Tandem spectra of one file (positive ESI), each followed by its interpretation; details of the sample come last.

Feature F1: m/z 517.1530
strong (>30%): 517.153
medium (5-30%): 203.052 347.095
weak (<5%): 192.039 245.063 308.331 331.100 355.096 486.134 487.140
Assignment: Main product ions: 347.095 C12H20NaO10+, 203.052 C6H12NaO6+. Ion C20H30NaO14+, likely [M+Na]+ of C20H30O14; structure open. Estimated probability 0.97. Retention time: 118 s.

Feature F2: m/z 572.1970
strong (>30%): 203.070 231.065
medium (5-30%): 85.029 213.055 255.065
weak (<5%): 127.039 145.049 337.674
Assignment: Peaks explained: 231.065 C13H11O4+, 203.070 C12H11O3+. Ion C25H34NO14+, likely [M+NH4]+ of C25H30O14; structure open. Estimated probability 0.91. Retention time: 199 s.

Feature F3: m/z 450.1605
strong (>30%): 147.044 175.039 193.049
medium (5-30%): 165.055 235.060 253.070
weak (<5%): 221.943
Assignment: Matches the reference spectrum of Asperulosidic acid. Formula C18H24O12, ion [M+NH4]+, structure CC(=O)OCC1=CC(O)C2C(C(=O)O)=COC(OC3OC(CO)C(O)C(O)C3O)C12. Regioisomers cannot be ruled out by MS2. Retention time: 205 s.

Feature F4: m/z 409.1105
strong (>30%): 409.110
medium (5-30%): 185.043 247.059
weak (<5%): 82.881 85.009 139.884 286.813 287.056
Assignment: Peaks explained: 287.056 C15H11O6+, 185.043 C6H10NaO5+. Ion C17H22NaO10+, likely [M+Na]+ of C17H22O10; structure open. Estimated probability 0.92. Retention time: 220 s.

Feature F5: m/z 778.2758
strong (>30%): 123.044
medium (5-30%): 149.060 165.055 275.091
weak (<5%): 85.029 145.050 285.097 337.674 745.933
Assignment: Peaks explained: 275.091 C15H15O5+, 165.055 C9H9O3+, 123.044 C7H7O2+. Ion C33H48NO20+, likely [M+NH4]+ of C33H44O20; structure open. Likely class: Flavonoids. Estimated probability 0.96. Retention time: 227 s.

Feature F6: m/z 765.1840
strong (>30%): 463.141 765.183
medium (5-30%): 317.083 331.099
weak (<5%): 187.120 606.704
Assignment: Fragments: 331.099 C12H20NaO9+, 317.083 C11H18NaO9+. quercetin 3-(2G-xylosylrutinoside), CC1OC(OCC2OC(Oc3c(-c4ccc(O)c(O)c4)oc4cc(O)cc(O)c4c3=O)C(OC3OCC(O)C(O)C3O)C(O)C2O)C(O)C(O)C1O or a close isomer (C32H38O20, [M+Na]+). Likely class: Flavonoids. Estimated probability 0.95. Retention time: 245 s.
Chance of each structure for C32H38O20 [M+Na]+: 8% quercetin 3-(2G-xylosylrutinoside), CC1OC(OCC2OC(Oc3c(-c4ccc(O)c(O)c4)oc4cc(O)cc(O)c4c3=O)C(OC3OCC(O)C(O)C3O)C(O)C2O)C(O)C(O)C1O; 7% CC1OC(OCC2OC(Oc3c(-c4ccc(O)c(O)c4)oc4cc(O)cc(O)c4c3=O)C(OC3OCC(O)(CO)C3O)C(O)C2O)C(O)C(O)C1O; 4% Helicianeoide B, CC1OC(Oc2c(-c3ccc(O)c(O)c3)oc3cc(O)cc(O)c3c2=O)C(OC2OC(COC3OCC(O)C(O)C3O)C(O)C(O)C2O)C(O)C1O; 3% CC1OC(OCC2OC(Oc3c(-c4ccc(O)c(O)c4)oc4cc(O)cc(O)c4c3=O)C(O)C(OC3OCC(O)C(O)C3O)C2O)C(O)C(O)C1O; 78% not listed

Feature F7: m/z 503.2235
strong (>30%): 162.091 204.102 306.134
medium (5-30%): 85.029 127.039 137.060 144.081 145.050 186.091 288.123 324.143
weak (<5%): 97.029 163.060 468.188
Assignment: Fragments: 306.134 C16H20NO5+, 204.102 C12H14NO2+, 162.091 C10H12NO+, 144.081 C10H10N+. Ion C22H35N2O11+, likely [M+NH4]+ of C22H31NO11; structure open. Estimated probability 0.99. Retention time: 249 s.

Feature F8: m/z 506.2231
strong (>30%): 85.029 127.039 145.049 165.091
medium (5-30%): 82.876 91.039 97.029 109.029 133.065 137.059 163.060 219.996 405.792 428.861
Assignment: Peaks explained: 165.091 C10H13O2+, 145.049 C6H9O4+, 127.039 C6H7O3+, 85.029 C4H5O2+. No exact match. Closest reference: Glucopyranoside, 2-hydroxy-4-(2-propen-1-yl)phenyl 6-O-beta-D-glucopyranosyl-, CC=Cc1ccc(OC2OC(COC3OC(CO)C(O)C(O)C3O)C(O)C(O)C2O)c(O)c1 ([M+NH4]+ 492.2076), shifted by +14.0157 (+CH2). (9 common, 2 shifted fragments) Ion C22H36NO12+, neutral C22H32O12. Most simply one more CH2 (methylated form or homolog), position undetermined. The link is tentative. Retention time: 274 s.

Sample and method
Organism or sample type: Squamellaria kajewskii
Mass spectrometer: Orbitrap Fusion
Material: stem
Setting: botanical garden, adult live plants
Title: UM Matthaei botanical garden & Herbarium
